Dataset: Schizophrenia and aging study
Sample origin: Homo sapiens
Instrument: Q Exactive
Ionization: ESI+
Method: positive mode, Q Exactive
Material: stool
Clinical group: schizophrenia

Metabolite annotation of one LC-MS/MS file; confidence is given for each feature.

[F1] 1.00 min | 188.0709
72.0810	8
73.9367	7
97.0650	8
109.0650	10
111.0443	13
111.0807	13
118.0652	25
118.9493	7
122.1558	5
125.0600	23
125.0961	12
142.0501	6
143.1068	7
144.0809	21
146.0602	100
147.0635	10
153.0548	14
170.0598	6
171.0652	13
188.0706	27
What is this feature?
Ion formula C11H10NO2+; adduct and structure open.
Peak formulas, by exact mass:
m/z 188.0706 C11H10NO2+ (precursor)
m/z 170.0598 C11H8NO+ (H2O lost)
m/z 146.0602 C9H8NO+ (C2H2O lost)
m/z 144.0809 C10H10N+ (CO2 lost)
m/z 118.0652 C8H8N+ (C3H2O2 lost)
m/z 111.0443 C6H7O2+ (C5H3N lost)

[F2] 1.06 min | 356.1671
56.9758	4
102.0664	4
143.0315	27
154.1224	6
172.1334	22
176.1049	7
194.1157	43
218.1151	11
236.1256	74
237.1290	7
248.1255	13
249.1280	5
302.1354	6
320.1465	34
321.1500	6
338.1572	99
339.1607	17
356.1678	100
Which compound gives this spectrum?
Likely formula C15H27NO7 ([M+Na]+, ion C15H27NNaO7+).
Peak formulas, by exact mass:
m/z 356.1678 C15H27NNaO7+ (precursor)
m/z 338.1572 C15H25NNaO6+ (H2O lost)
m/z 248.1255 C12H19NNaO3+ (C3H8O4 lost)
m/z 236.1256 C11H19NNaO3+ (C4H8O4 lost)
m/z 218.1151 C11H17NNaO2+ (C4H10O5 lost)
m/z 194.1157 C9H17NNaO2+ (C6H10O5 lost)
m/z 176.1049 C9H15NNaO+ (C6H12O6 lost)
m/z 172.1334 C9H18NO2+ (C6H9NaO5 lost)
m/z 154.1224 C9H16NO+
m/z 143.0315 C4H8NaO4+

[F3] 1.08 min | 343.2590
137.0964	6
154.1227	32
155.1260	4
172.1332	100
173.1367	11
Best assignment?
Ion formula C18H35N2O4+; adduct and structure open. Class: Carboxylic acids and derivatives.
Peak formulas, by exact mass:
m/z 172.1332 C9H18NO2+ (C9H17NO2 lost)
m/z 154.1227 C9H16NO+ (C9H19NO3 lost)
m/z 137.0964 C9H13O+

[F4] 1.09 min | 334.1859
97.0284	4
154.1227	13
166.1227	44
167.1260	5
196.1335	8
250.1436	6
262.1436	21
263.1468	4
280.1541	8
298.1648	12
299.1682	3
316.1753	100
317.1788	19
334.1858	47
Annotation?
Likely formula C15H27NO7 ([M+H]+, ion C15H28NO7+).
Peak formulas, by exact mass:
m/z 334.1858 C15H28NO7+ (precursor)
m/z 316.1753 C15H26NO6+ (H2O lost)
m/z 298.1648 C15H24NO5+ (2 H2O lost)
m/z 280.1541 C15H22NO4+ (3 H2O lost)
m/z 262.1436 C15H20NO3+ (H8O4 lost)
m/z 250.1436 C14H20NO3+ (CH8O4 lost)
m/z 196.1335 C11H18NO2+ (C4H10O5 lost)
m/z 166.1227 C10H16NO+ (C5H12O6 lost)
m/z 154.1227 C9H16NO+ (C6H12O6 lost)

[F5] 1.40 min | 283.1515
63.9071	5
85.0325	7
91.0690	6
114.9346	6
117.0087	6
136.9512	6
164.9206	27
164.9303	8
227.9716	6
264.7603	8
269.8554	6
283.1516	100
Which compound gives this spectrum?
No confident match or formula.

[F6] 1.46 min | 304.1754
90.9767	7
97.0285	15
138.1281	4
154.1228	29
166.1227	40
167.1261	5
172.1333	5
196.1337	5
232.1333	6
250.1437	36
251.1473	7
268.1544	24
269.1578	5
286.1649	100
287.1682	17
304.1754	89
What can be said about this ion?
Likely formula C14H25NO6 ([M+H]+, ion C14H26NO6+).
Peak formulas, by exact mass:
m/z 304.1754 C14H26NO6+ (precursor)
m/z 286.1649 C14H24NO5+ (H2O lost)
m/z 268.1544 C14H22NO4+ (2 H2O lost)
m/z 250.1437 C14H20NO3+ (3 H2O lost)
m/z 232.1333 C14H18NO2+ (H8O4 lost)
m/z 196.1337 C11H18NO2+ (C3H8O4 lost)
m/z 172.1333 C9H18NO2+ (C5H8O4 lost)
m/z 166.1227 C10H16NO+ (C4H10O5 lost)
m/z 154.1228 C9H16NO+ (C5H10O5 lost)
m/z 97.0285 C5H5O2+
Possible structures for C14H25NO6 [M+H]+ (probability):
O=C(O)CC1(CNCC2(O)OCC(O)C2O)CCCCC1 (in silico): 0.14
CC(C)CC1CC(=O)N(CC2(O)OCC(O)C(O)C2O)C1: 0.03
not listed: 0.83

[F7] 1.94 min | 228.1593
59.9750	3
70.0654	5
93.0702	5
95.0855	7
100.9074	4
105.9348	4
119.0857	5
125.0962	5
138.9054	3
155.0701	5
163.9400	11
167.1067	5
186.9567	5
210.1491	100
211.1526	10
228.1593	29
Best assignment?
Likely formula C12H21NO3 ([M+H]+, ion C12H22NO3+).
Peak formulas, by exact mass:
m/z 228.1593 C12H22NO3+ (precursor)
m/z 210.1491 C12H20NO2+ (H2O lost)
m/z 167.1067 C10H15O2+ (C2H7NO lost)
m/z 155.0701 C8H11O3+ (C4H11N lost)
m/z 125.0962 C8H13O+ (C4H9NO2 lost)
m/z 119.0857 C9H11+ (C3H11NO3 lost)
m/z 95.0855 C7H11+ (C5H11NO3 lost)
m/z 93.0702 C7H9+ (C5H13NO3 lost)
m/z 70.0654 C4H8N+ (C8H14O3 lost)

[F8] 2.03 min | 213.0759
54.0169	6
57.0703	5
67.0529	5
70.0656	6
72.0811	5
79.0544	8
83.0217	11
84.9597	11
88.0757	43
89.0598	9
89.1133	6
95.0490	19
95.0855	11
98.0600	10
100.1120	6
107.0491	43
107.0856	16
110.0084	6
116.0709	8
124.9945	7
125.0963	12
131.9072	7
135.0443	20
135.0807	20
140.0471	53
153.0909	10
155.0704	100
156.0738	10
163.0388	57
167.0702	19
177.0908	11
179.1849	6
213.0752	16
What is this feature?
Likely formula C10H12O5 ([M+H]+, ion C10H13O5+).
Peak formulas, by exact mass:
m/z 213.0752 C10H13O5+ (precursor)
m/z 167.0702 C9H11O3+ (CH2O2 lost)
m/z 163.0388 C9H7O3+ (CH6O2 lost)
m/z 155.0704 C8H11O3+ (C2H2O2 lost)
m/z 140.0471 C7H8O3+•
m/z 135.0807 C9H11O+ (CH2O4 lost)
m/z 135.0443 C8H7O2+ (C2H6O3 lost)
m/z 125.0963 C8H13O+ (C2O4 lost)
m/z 107.0856 C8H11+ (C2H2O5 lost)
m/z 107.0491 C7H7O+ (C3H6O4 lost)
m/z 95.0855 C7H11+ (C3H2O5 lost)
m/z 95.0490 C6H7O+ (C4H6O4 lost)
m/z 89.0598 C4H9O2+ (C6H4O3 lost)
m/z 79.0544 C6H7+ (C4H6O5 lost)
m/z 57.0703 C4H9+ (C6H4O5 lost)
Possible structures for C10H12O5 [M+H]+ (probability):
Danielone, COc1cc(C(=O)CO)cc(OC)c1O: 0.52
2-hydroxy-1-(3-hydroxy-2,4-dimethoxyphenyl)ethanone, COc1ccc(C(=O)CO)c(OC)c1O: 0.03
not listed: 0.45

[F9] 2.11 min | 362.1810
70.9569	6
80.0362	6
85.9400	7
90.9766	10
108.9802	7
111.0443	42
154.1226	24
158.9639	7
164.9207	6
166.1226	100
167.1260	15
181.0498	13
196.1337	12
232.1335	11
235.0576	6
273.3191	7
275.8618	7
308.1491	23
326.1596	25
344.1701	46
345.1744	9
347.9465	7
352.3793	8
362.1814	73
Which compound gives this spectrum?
Likely formula C16H27NO8 ([M+H]+, ion C16H28NO8+).
Peak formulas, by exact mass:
m/z 362.1814 C16H28NO8+ (precursor)
m/z 344.1701 C16H26NO7+ (H2O lost)
m/z 326.1596 C16H24NO6+ (2 H2O lost)
m/z 308.1491 C16H22NO5+ (3 H2O lost)
m/z 232.1335 C14H18NO2+ (C2H10O6 lost)
m/z 196.1337 C11H18NO2+ (C5H10O6 lost)
m/z 181.0498 C9H9O4+ (C7H19NO4 lost)
m/z 166.1226 C10H16NO+ (C6H12O7 lost)
m/z 154.1226 C9H16NO+
m/z 111.0443 C6H7O2+

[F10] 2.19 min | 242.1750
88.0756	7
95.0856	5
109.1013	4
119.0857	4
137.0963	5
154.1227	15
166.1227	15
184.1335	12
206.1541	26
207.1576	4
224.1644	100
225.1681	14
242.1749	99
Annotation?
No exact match. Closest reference: delta-Decalactone, CCCCCC1CCCC(=O)O1 ([M+H]+ 171.1380), shifted by +71.0371 (+C3H5NO). 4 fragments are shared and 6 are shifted. Likely C13H23NO3, observed as [M+H]+. The link is tentative.
Peak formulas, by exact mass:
m/z 242.1749 C13H24NO3+ (precursor)
m/z 224.1644 C13H22NO2+ (H2O lost)
m/z 206.1541 C13H20NO+ (2 H2O lost)
m/z 166.1227 C10H16NO+ (C3H8O2 lost)
m/z 154.1227 C9H16NO+ (C4H8O2 lost)
m/z 109.1013 C8H13+ (C5H11NO3 lost)
m/z 95.0856 C7H11+ (C6H13NO3 lost)

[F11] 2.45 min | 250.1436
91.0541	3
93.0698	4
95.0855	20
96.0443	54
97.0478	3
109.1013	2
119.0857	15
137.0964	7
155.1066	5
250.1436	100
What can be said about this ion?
Ion formula C14H20NO3+; adduct and structure open.
Peak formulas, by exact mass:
m/z 250.1436 C14H20NO3+ (precursor)
m/z 155.1066 C9H15O2+ (C5H5NO lost)
m/z 137.0964 C9H13O+ (C5H7NO2 lost)
m/z 119.0857 C9H11+ (C5H9NO3 lost)
m/z 109.1013 C8H13+ (C6H7NO3 lost)
m/z 96.0443 C5H6NO+ (C9H14O2 lost)
m/z 95.0855 C7H11+ (C7H9NO3 lost)
m/z 93.0698 C7H9+ (C7H11NO3 lost)
m/z 91.0541 C7H7+ (C7H13NO3 lost)

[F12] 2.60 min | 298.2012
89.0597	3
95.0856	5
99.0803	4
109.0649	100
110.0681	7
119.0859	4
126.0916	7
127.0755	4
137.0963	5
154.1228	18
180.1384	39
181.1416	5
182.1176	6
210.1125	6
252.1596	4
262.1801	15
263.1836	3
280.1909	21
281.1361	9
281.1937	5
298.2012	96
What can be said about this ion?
Ion formula C16H28NO4+; adduct and structure open.
Peak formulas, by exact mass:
m/z 298.2012 C16H28NO4+ (precursor)
m/z 280.1909 C16H26NO3+ (H2O lost)
m/z 262.1801 C16H24NO2+ (2 H2O lost)
m/z 252.1596 C14H22NO3+ (C2H6O lost)
m/z 210.1125 C11H16NO3+ (C5H12O lost)
m/z 182.1176 C10H16NO2+ (C6H12O2 lost)
m/z 180.1384 C11H18NO+ (C5H10O3 lost)
m/z 154.1228 C9H16NO+ (C7H12O3 lost)
m/z 137.0963 C9H13O+ (C7H15NO3 lost)
m/z 126.0916 C7H12NO+ (C9H16O3 lost)
m/z 109.0649 C7H9O+ (C9H19NO3 lost)
m/z 99.0803 C6H11O+ (C10H17NO3 lost)
m/z 95.0856 C7H11+

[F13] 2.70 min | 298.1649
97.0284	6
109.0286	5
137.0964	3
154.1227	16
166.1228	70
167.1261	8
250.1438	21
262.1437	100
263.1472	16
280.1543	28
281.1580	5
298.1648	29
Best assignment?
Ion formula C15H24NO5+; adduct and structure open.
Peak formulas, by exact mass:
m/z 298.1648 C15H24NO5+ (precursor)
m/z 280.1543 C15H22NO4+ (H2O lost)
m/z 262.1437 C15H20NO3+ (2 H2O lost)
m/z 250.1438 C14H20NO3+ (CH4O2 lost)
m/z 166.1228 C10H16NO+ (C5H8O4 lost)
m/z 154.1227 C9H16NO+ (C6H8O4 lost)
m/z 109.0286 C6H5O2+ (C9H19NO3 lost)
m/z 97.0284 C5H5O2+

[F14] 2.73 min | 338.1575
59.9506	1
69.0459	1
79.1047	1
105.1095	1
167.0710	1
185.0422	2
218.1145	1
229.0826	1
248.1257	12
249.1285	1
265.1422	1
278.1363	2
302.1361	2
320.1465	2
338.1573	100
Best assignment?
Likely formula C15H25NO6 ([M+Na]+, ion C15H25NNaO6+).
Peak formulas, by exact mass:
m/z 338.1573 C15H25NNaO6+ (precursor)
m/z 320.1465 C15H23NNaO5+ (H2O lost)
m/z 278.1363 C13H21NNaO4+ (C2H4O2 lost)
m/z 248.1257 C12H19NNaO3+ (C3H6O3 lost)
m/z 218.1145 C11H17NNaO2+ (C4H8O4 lost)
m/z 185.0422 C6H10NaO5+ (C9H15NO lost)
m/z 167.0710 C9H11O3+ (C6H14NNaO3 lost)

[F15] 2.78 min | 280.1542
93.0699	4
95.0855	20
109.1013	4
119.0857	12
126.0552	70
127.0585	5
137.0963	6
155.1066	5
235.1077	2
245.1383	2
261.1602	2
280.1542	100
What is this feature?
Ion formula C15H22NO4+; adduct and structure open.
Peak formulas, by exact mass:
m/z 280.1542 C15H22NO4+ (precursor)
m/z 155.1066 C9H15O2+ (C6H7NO2 lost)
m/z 137.0963 C9H13O+ (C6H9NO3 lost)
m/z 126.0552 C6H8NO2+ (C9H14O2 lost)
m/z 119.0857 C9H11+ (C6H11NO4 lost)
m/z 109.1013 C8H13+ (C7H9NO4 lost)
m/z 95.0855 C7H11+ (C8H11NO4 lost)
m/z 93.0699 C7H9+ (C8H13NO4 lost)

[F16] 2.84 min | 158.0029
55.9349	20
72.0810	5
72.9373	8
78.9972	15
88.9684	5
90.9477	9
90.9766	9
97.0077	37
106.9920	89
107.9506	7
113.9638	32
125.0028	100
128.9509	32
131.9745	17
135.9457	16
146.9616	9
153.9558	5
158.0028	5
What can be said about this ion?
No annotation.

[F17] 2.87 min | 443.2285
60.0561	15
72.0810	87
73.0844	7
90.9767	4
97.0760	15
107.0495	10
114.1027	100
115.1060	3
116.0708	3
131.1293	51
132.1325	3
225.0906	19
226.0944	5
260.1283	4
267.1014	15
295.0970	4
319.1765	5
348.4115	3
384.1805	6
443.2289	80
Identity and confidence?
Likely formula C23H30N4O5 ([M+H]+, ion C23H31N4O5+).
Peak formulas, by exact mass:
m/z 443.2289 C23H31N4O5+ (precursor)
m/z 384.1805 C22H26NO5+ (CH5N3 lost)
m/z 319.1765 C16H23N4O3+ (C7H8O2 lost)
m/z 267.1014 C17H15O3+ (C6H16N4O2 lost)
m/z 225.0906 C15H13O2+
m/z 131.1293 C5H15N4+
m/z 114.1027 C5H12N3+
m/z 107.0495 C7H7O+
m/z 97.0760 C5H9N2+
m/z 72.0810 C4H10N+

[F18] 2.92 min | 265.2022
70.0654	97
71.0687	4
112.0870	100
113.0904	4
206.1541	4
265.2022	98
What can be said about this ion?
Formula C14H24N4O ([M+H]+), rings plus double bonds: 5. No structure assigned.
Peak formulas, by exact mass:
m/z 265.2022 C14H25N4O+ (precursor)
m/z 112.0870 C5H10N3+ (C9H15NO lost)
m/z 70.0654 C4H8N+ (C10H17N3O lost)
